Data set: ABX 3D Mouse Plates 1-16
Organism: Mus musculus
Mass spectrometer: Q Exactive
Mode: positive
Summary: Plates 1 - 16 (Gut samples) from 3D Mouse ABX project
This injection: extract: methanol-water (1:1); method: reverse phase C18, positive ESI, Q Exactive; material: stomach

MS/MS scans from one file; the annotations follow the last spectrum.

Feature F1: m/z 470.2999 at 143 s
MAJOR (above 30% of base peak)	199.1811 [C11H23N2O+] / 101.0709 [C4H9N2O+] / 86.0967 [C5H12N+] / 84.0446 [C4H6NO+] / 70.0656 [C4H8N+]
MODERATE (10-30%)	355.2352 [C17H31N4O4+] / 244.1413 [C9H18N5O3+] / 227.1755 [C12H23N2O2+] / 227.1018 [C8H13N5O3+•] / 226.1199 [C10H16N3O3+] / 136.0762 [C8H10NO+] / 129.1024 [C6H13N2O+] / 116.0713 [C5H10NO2+] / 110.0715 [C5H8N3+] / 84.0812 [C5H10N+]
MINOR (below 10%)	411.2181 / 315.1712 / 72.0809 [C4H10N+]
Feature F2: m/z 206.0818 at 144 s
MAJOR (above 30% of base peak)	206.0820 [C11H12NO3+ (precursor)] / 188.0711 [C11H10NO2+ (H2O lost)] / 170.0603 [C11H8NO+ (2 H2O lost)] / 160.0759 [C10H10NO+ (CH2O2 lost)] / 146.0604 [C9H8NO+ (C2H4O2 lost)] / 130.0654 [C9H8N+ indolylmethyl (quinolinium)] / 118.0654 [C8H8N+ from *c1c[nH]c2ccccc12]
MODERATE (10-30%)	175.0388 / 147.0442 / 144.0809 [C10H10N+ (CH2O3 lost)] / 132.0810 [C9H10N+ from *Cc1c[nH]c2ccccc12] / 119.0494
MINOR (below 10%)	189.0739 / 161.0797 / 131.0736 / 120.0813 / 105.0339 / 91.0544
Feature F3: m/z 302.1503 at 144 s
MAJOR (above 30% of base peak)	285.1235 [C16H17N2O3+ (NH3 lost)] / 170.0607 [C11H8NO+] / 159.0921 [C10H11N2+] / 70.0656 [C4H8N+]
MODERATE (10-30%)	132.0810 [C9H10N+] / 130.0657 [C9H8N+] / 116.0707 [C5H10NO2+] / 114.0554 [C5H8NO2+]
MINOR (below 10%)	302.1512 [C16H20N3O3+ (precursor)] / 172.0763 [C11H10NO+] / 171.0760 [C7H11N2O3+] / 144.0816 [C10H10N+] / 110.0714 [C5H8N3+] / 86.0969 [C5H12N+] / 84.0813 [C5H10N+] / 72.0810 [C4H10N+]
Feature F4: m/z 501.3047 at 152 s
MAJOR (above 30% of base peak)	239.1143 / 86.0967 [C5H12N+]
MODERATE (10-30%)	483.2916 [C22H39N6O6+ (H2O lost)] / 353.1816 [C16H25N4O5+] / 257.1252 [C10H17N4O4+] / 245.1870 [C12H25N2O3+] / 240.0982 [C10H14N3O4+] / 211.1196 [C9H15N4O2+] / 146.0929 [C5H12N3O2+] / 129.0663 [C5H9N2O2+] / 128.0823 [C5H10N3O+] / 101.0713 [C4H9N2O+] / 84.0447 [C4H6NO+] / 83.0608 [C4H7N2+]
MINOR (below 10%)	370.2114 / 352.1998 [C16H26N5O4+] / 325.1886 [C15H25N4O4+] / 212.1038 [C9H14N3O3+] / 132.1024 [C6H14NO2+] / 129.1029 [C6H13N2O+] / 72.0812 [C4H10N+]
Feature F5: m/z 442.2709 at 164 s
MAJOR (above 30% of base peak)	442.2709 [C25H36N3O4+ (precursor)] / 206.1181 [C12H16NO2+] / 72.0812 [C4H10N+]
MODERATE (10-30%)	205.1339 [C12H17N2O+] / 107.0492 [C7H7O+]
MINOR (below 10%)	425.2445 [C25H33N2O4+ (NH3 lost)] / 294.2173 [C16H28N3O2+] / 277.1896 / 276.2067 [C16H26N3O+] / 220.1335 [C13H18NO2+] / 207.1211 / 149.0598 [C9H9O2+] / 86.0968 [C5H12N+] / 70.0655 [C4H8N+]
Feature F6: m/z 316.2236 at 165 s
MAJOR (above 30% of base peak)	157.1340 [C8H17N2O+] / 86.0967 [C5H12N+]
MODERATE (10-30%)	203.1394 [C9H19N2O3+] / 185.1289 [C9H17N2O2+] / 132.1021 [C6H14NO2+]
Feature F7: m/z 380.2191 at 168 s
MAJOR (above 30% of base peak)	187.1445 [C9H19N2O2+]
MODERATE (10-30%)	215.1396 [C10H19N2O3+] / 101.0712 [C4H9N2O+] / 86.0967 [C5H12N+]
MINOR (below 10%)	188.1479 / 143.1181 [C7H15N2O+] / 142.1230 [C8H16NO+] / 120.0808 [C8H10N+] / 74.0604 [C3H8NO+]
Feature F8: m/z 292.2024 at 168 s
MAJOR (above 30% of base peak)	292.2006 [C16H26N3O2+ (precursor)] / 204.1024 [C12H14NO2+ (C4H12N2 lost)] / 147.0445 [C9H7O2+] / 72.0812 [C4H10N+]
MODERATE (10-30%)	275.1752 [C16H23N2O2+ (NH3 lost)] / 221.1300 [C12H17N2O2+ (C4H9N lost)]
MINOR (below 10%)	287.0432 / 269.0344 / 205.1057 / 182.8924 / 169.8334 / 84.0808 [C5H10N+] / 70.0655 [C4H8N+]
Feature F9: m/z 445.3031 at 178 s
MAJOR (above 30% of base peak)	233.1504 [C10H21N2O4+] / 213.1602 [C11H21N2O2+] / 185.1653 [C10H21N2O+] / 86.0967 [C5H12N+] / 74.0605 [C3H8NO+] / 72.0812 [C4H10N+]
MODERATE (10-30%)	314.2083 [C15H28N3O4+] / 215.1399 [C10H19N2O3+] / 201.1236 [C9H17N2O3+] / 187.1448 [C9H19N2O2+] / 132.1021 [C6H14NO2+] / 120.0812 [C8H10N+] / 84.0812 [C5H10N+] / 70.0655 [C4H8N+]
MINOR (below 10%)	427.2967 / 243.1346 [C11H19N2O4+] / 129.1025 [C6H13N2O+] / 110.0713 [C5H8N3+]
Feature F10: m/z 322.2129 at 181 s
MAJOR (above 30% of base peak)	322.2134 [C17H28N3O3+ (precursor)] / 234.1131 [C13H16NO3+ (C4H12N2 lost)] / 177.0550 [C10H9O3+] / 72.0812 [C4H10N+]
MODERATE (10-30%)	305.1860 [C17H25N2O3+ (NH3 lost)] / 145.0289 [C9H5O2+]
MINOR (below 10%)	251.1402 [C13H19N2O3+ (C4H9N lost)] / 86.0966 [C5H12N+]
Feature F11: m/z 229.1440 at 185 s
MAJOR (above 30% of base peak)	229.1437 [C12H21O4+ (precursor)] / 109.1014 [C8H13+] / 67.0547 [C5H7+]
MODERATE (10-30%)	173.1177 [C9H17O3+ (C3H4O lost)] / 57.0341 [C3H5O+]
MINOR (below 10%)	155.1066 [C9H15O2+ (C3H6O2 lost)] / 137.0965 [C9H13O+ (C3H8O3 lost)] / 119.0855 [C9H11+] / 95.0858 [C7H11+] / 83.0859 [C6H11+] / 81.0702 [C6H9+] / 59.0497 [C3H7O+]
Feature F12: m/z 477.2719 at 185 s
MAJOR (above 30% of base peak)	331.0748 / 263.1392 [C14H19N2O3+] / 215.1399 [C10H19N2O3+] / 187.1446 [C9H19N2O2+] / 120.0810 [C8H10N+] / 116.0708 [C5H10NO2+] / 86.0967 [C5H12N+] / 70.0656 [C4H8N+]
MODERATE (10-30%)	229.0327 [C7H7N3O6+•] / 228.0482 / 213.1246 [C10H17N2O3+] / 101.0713 [C4H9N2O+] / 84.0448 [C4H6NO+] / 72.0813 [C4H10N+]
MINOR (below 10%)	362.2086 [C19H28N3O4+] / 324.9297 / 279.0607 [C12H11N2O6+] / 267.7194 / 246.0598 / 230.0648 / 217.1326 / 183.1492 [C10H19N2O+] / 162.0547 [C9H8NO2+] / 129.1028 [C6H13N2O+] / 120.1088 / 110.0717 [C5H8N3+] / 84.0812 [C5H10N+] / 74.0607 [C3H8NO+]
Feature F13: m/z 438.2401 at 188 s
MAJOR (above 30% of base peak)	438.2401 [C25H32N3O4+ (precursor)] / 292.2021 [C16H26N3O2+] / 204.1024 [C12H14NO2+] / 147.0444 [C9H7O2+]
MODERATE (10-30%)	275.1755 [C16H23N2O2+] / 72.0812 [C4H10N+]
MINOR (below 10%)	421.2157 / 293.2065 / 274.1924 [C16H24N3O+] / 221.1290 [C12H17N2O2+] / 218.1186 / 205.1052 / 203.1181 [C12H15N2O+] / 86.0966 / 70.0655
Feature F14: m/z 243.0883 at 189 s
MAJOR (above 30% of base peak)	243.0881 [C12H11N4O2+ (precursor)]
MODERATE (10-30%)	216.0773 [C11H10N3O2+ (HCN lost)] / 172.0873 [C10H10N3+ (C2HNO2 lost)]
MINOR (below 10%)	218.0928 / 200.0824 [C11H10N3O+ (HNCO lost)] / 198.0659 [C11H8N3O+ (CH3NO lost)]
Feature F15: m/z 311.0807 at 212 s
MAJOR (above 30% of base peak)	311.0810 [C12H15N4O4S+ (precursor)] / 156.0771 [C6H10N3O2+] / 156.0117 [C6H6NO2S+] / 108.0446 [C6H6NO+]
MODERATE (10-30%)	245.1037 [C12H13N4O2+ (H2O2S lost)] / 218.0235 [C6H8N3O4S+ (C6H7N lost)] / 92.0496 [C6H6N+]
MINOR (below 10%)	236.0340 / 155.0692
Feature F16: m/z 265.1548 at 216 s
MAJOR (above 30% of base peak)	177.0551 [C10H9O3+ feruloyl acylium]
MODERATE (10-30%)	265.1544 [C14H21N2O3+ (precursor)] / 145.0289 [C9H5O2+]
MINOR (below 10%)	248.1297 [C14H18NO3+ (NH3 lost)] / 89.1076 [C4H13N2+ from *NCCCCN]
Feature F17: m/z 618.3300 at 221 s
MAJOR (above 30% of base peak)	86.0966 [C5H12N+] / 70.0656 [C4H8N+]
MODERATE (10-30%)	242.1508 [C11H20N3O3+] / 217.1338 [C13H17N2O+] / 120.0810 [C8H10N+] / 110.0718 [C5H8N3+] / 101.0712 [C4H9N2O+] / 84.0811 [C5H10N+] / 84.0449 [C4H6NO+]
MINOR (below 10%)	298.1971 [C11H28N3O6+] / 279.0071 / 263.1401 [C14H19N2O3+] / 240.2770 / 197.1294 [C10H17N2O2+] / 72.0810 [C4H10N+] / 65.8836
Feature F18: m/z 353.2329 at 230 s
MAJOR (above 30% of base peak)	162.0551 / 129.0545 [C6H9O3+] / 111.0443 [C6H7O2+] / 101.0599 [C5H9O2+] / 83.0496 [C5H7O+]
MODERATE (10-30%)	317.2116 [C20H29O3+ (2 H2O lost)] / 189.1640 [C14H21+] / 181.0867 [C10H13O3+] / 163.0587 / 157.1019 [C12H13+] / 147.0654 [C6H11O4+] / 119.0859 [C9H11+] / 117.0703 [C9H9+] / 93.0703 [C7H9+] / 91.0544 [C7H7+] / 71.0860 [C5H11+] / 55.0548 [C4H7+]
MINOR (below 10%)	353.2304 [C20H33O5+ (precursor)] / 191.1427 [C13H19O+] / 191.0543 / 185.0969 [C13H13O+] / 173.1329 [C13H17+] / 105.0701 [C8H9+] / 99.0806 [C6H11O+] / 95.0857 [C7H11+] / 70.0657 / 69.0703 [C5H9+] / 67.0549 [C5H7+]
Feature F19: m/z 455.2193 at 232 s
MAJOR (above 30% of base peak)	177.0550 [C10H9O3+]
MODERATE (10-30%)	279.1713 [C15H23N2O3+] / 145.0287 [C9H5O2+]
MINOR (below 10%)	86.0968 [C5H12N+]
Feature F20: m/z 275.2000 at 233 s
MAJOR (above 30% of base peak)	275.2010 [C18H27O2+ (precursor)]
MODERATE (10-30%)	147.1173 [C11H15+] / 133.1018 [C10H13+] / 119.0862 [C9H11+]
MINOR (below 10%)	257.1904 [C18H25O+ (H2O lost)] / 226.8940 / 105.0698 [C8H9+] / 91.0545 [C7H7+] / 84.0683 / 81.0700 [C6H9+] / 55.0546 [C4H7+]
Feature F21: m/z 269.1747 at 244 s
MAJOR (above 30% of base peak)	269.1751 [C15H25O4+ (precursor)] / 149.1328 [C11H17+] / 107.0858 [C8H11+] / 93.0701 [C7H9+] / 81.0702 [C6H9+] / 79.0546 [C6H7+] / 67.0547 [C5H7+]
MODERATE (10-30%)	195.1374 [C12H19O2+ (C3H6O2 lost)] / 177.1274 [C12H17O+ (C3H8O3 lost)] / 159.1175 [C12H15+] / 135.1171 [C10H15+] / 133.1013 [C10H13+] / 131.0858 [C10H11+] / 121.1015 [C9H13+] / 117.0702 [C9H9+] / 111.0807 [C7H11O+] / 97.0650 [C6H9O+] / 95.0857 [C7H11+] / 91.0544 [C7H7+] / 83.0858 [C6H11+] / 69.0703 [C5H9+] / 57.0341 [C3H5O+]
MINOR (below 10%)	123.1169 [C9H15+] / 105.0699 [C8H9+] / 95.0492 [C6H7O+] / 83.0493 [C5H7O+] / 71.0496 [C4H7O+]
Feature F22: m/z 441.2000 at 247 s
MAJOR (above 30% of base peak)	177.0550 [C10H9O3+]
MODERATE (10-30%)	265.1549 [C14H21N2O3+] / 145.0288 [C9H5O2+]
MINOR (below 10%)	178.0584

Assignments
F1 (470.2999): C22H40N5O6+; most likely C22H39N5O6 as [M+H]+. No structure assigned.
F2 (206.0818): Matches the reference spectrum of Indolelactic acid. Formula C11H11NO3, ion [M+H]+, structure [nH]1cc(CC(O)C(=O)O)c2ccccc12.
F3 (302.1503): [M+H]+ of C16H19N3O3: trp-pro, NC(Cc1c[nH]c2ccccc12)C(=O)N1CCCC1C(=O)O, or an isomer much like it. Class: Carboxylic acids and derivatives.
Possible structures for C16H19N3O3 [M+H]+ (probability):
trp-pro, NC(Cc1c[nH]c2ccccc12)C(=O)N1CCCC1C(=O)O (0.93)
something else (0.07)
F4 (501.3047): C22H41N6O7+; most likely C22H40N6O7 as [M+H]+. No structure assigned. Class: Polypeptides.
F5 (442.2709): C25H36N3O4+; most likely C25H35N3O4 as [M+H]+. No structure assigned.
Possible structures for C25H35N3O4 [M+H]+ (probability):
NCCCCN(CCCNC(=O)CCc1ccc(O)cc1)C(=O)CCc1ccc(O)cc1 (in silico) (0.17)
O=C(CCc1ccc(O)cc1)NCCCCNCCCNC(=O)CCc1ccc(O)cc1 (in silico) (0.03)
something else (0.80)
F6 (316.2236): C15H30N3O4+; most likely C15H29N3O4 as [M+H]+. No structure assigned.
Possible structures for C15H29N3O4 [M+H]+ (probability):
Leu-Ala-Leu, CC(C)CC(N)C(=O)NC(C)C(=O)NC(CC(C)C)C(=O)O (0.13)
something else (0.87)
F7 (380.2191): C19H30N3O5+; most likely C19H29N3O5 as [M+H]+. No structure assigned.
Possible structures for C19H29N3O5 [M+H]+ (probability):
Thr-Ile-Phe, CCC(C)C(NC(=O)C(N)C(C)O)C(=O)NC(Cc1ccccc1)C(=O)O (0.44)
Thr-Leu-Phe, CC(C)CC(NC(=O)C(N)C(C)O)C(=O)NC(Cc1ccccc1)C(=O)O (0.07)
something else (0.49)
F8 (292.2024): C16H26N3O2+; most likely C16H25N3O2 as [M+H]+. No structure assigned.
Possible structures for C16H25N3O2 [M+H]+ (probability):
NCCCCNCCCNC(=O)C=Cc1ccc(O)cc1 (in silico) (0.19)
p-Coumaroyl spermidine, NCCCNCCCCNC(=O)C=Cc1ccc(O)cc1 (0.13)
something else (0.68)
F9 (445.3031): C21H41N4O6+; most likely C21H40N4O6 as [M+H]+. No structure assigned.
F10 (322.2129): C17H28N3O3+; most likely C17H27N3O3 as [M+H]+. No structure assigned.
Possible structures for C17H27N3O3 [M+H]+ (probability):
COc1cc(C=CC(=O)NCCCNCCCCN)ccc1O (in silico) (0.18)
COc1cc(C=CC(=O)NCCCCNCCCN)ccc1O (0.16)
something else (0.66)
F11 (229.1440): C12H21O4+; most likely C12H20O4 as [M+H]+. No structure assigned.
F12 (477.2719): C24H37N4O6+; most likely C24H36N4O6 as [M+H]+. No structure assigned.
Possible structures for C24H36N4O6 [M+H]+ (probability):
CCC(C)C(NC(=O)C(N)C(C)O)C(=O)NC(Cc1ccccc1)C(=O)N1CCCC1C(=O)O (in silico) (0.07)
CC(C)CC(NC(=O)C(N)C(C)O)C(=O)NC(Cc1ccccc1)C(=O)N1CCCC1C(=O)O (in silico) (0.04)
something else (0.89)
F13 (438.2401): [M+H]+ of C25H31N3O4. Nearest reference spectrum Dicoumaroyl Spermidine, O=C(C=Cc1ccc(O)cc1)NCCCCNCCCNC(=O)C=Cc1ccc(O)cc1; the fit is partial, so an isomer is as likely.
F14 (243.0883): Best structure, with high confidence: lumichrome, Cc1cc2nc3[nH]c(=O)[nH]c(=O)c3nc2cc1C (C12H10N4O2, [M+H]+). Class: Pteridines and derivatives.
Possible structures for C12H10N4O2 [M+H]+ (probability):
lumichrome, Cc1cc2nc3[nH]c(=O)[nH]c(=O)c3nc2cc1C (0.95)
something else (0.05)
F15 (311.0807): C12H14N4O4S, seen as [M+H]+. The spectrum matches Sulfadimethoxine, COc1cc(NS(=O)(=O)c2ccc(N)cc2)nc(OC)n1 (MSI level 2). The spectrum does not separate it from Sulfadoxine (COc1ncnc(NS(=O)(=O)c2ccc(N)cc2)c1OC).
F16 (265.1548): Feruloylputrescine, C14H20N2O3, [M+H]+, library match (level 2). SMILES COc1cc(C=CC(=O)NCCCCN)ccc1O
F17 (618.3300): The ion is C29H44N7O8+. Class: Polypeptides.
F18 (353.2329): The ion is C20H33O5+.
F19 (455.2193): C25H31N2O6+; most likely C25H30N2O6 as [M+H]+. No structure assigned. Class: Cinnamic acids and derivatives.
Possible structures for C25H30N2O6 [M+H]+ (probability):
COc1cc(C=CC(=O)NCCCCCNC(=O)C=Cc2ccc(O)c(OC)c2)ccc1O (in silico) (0.21)
something else (0.79)
F20 (275.2000): The ion is C18H27O2+.
F21 (269.1747): The ion is C15H25O4+.
F22 (441.2000): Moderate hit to Diferuloyl putrescine, COc1cc(C=CC(=O)NCCCCNC(=O)C=Cc2ccc(O)c(OC)c2)ccc1O; C24H28N2O6 as [M+H]+. The formula is firmer than the structure.
